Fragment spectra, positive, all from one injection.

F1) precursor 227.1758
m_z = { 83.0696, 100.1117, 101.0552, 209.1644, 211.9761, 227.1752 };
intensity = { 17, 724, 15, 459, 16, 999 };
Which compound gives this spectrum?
Ion formula probably C12H23N2O2+. Confidence 0.88. It comes off at 456 s.
Peaks:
- 227.1752 C12H23N2O2+ precursor
- 209.1644 C12H21N2O+ (H2O lost)
- 100.1117 C6H14N+

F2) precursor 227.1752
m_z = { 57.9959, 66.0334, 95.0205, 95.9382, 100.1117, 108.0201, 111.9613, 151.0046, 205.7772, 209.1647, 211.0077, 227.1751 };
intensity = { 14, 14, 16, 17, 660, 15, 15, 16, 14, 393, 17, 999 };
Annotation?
Likely formula C12H22N2O2 ([M+H]+, ion C12H23N2O2+). Confidence 0.87. It comes off at 481 s.
Peaks:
- 227.1751 C12H23N2O2+ precursor
- 209.1647 C12H21N2O+ (H2O lost)
- 100.1117 C6H14N+

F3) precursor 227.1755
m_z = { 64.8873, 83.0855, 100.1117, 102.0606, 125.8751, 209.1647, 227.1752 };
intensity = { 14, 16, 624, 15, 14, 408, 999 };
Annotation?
Composition C12H23N2O2+; not identified further. Confidence 1.00. It comes off at 482 s.
Peaks:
- 227.1752 C12H23N2O2+ precursor
- 209.1647 C12H21N2O+ (H2O lost)
- 100.1117 C6H14N+

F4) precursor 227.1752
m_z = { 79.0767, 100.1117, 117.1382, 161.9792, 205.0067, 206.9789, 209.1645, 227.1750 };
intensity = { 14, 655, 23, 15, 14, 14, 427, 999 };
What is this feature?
Composition C12H23N2O2+; not identified further. Confidence 1.00. It comes off at 530 s.
Peaks:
- 227.1750 C12H23N2O2+ precursor
- 209.1645 C12H21N2O+ (H2O lost)
- 100.1117 C6H14N+

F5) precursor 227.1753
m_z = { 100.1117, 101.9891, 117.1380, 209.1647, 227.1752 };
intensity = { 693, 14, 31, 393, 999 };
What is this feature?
Composition C12H23N2O2+; not identified further. Confidence 1.00. It comes off at 549 s.
Peaks:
- 227.1752 C12H23N2O2+ precursor
- 209.1647 C12H21N2O+ (H2O lost)
- 117.1380 C6H17N2+
- 100.1117 C6H14N+

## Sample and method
Instrument: LTQ Orbitrap Elite
Run type: blank
Study: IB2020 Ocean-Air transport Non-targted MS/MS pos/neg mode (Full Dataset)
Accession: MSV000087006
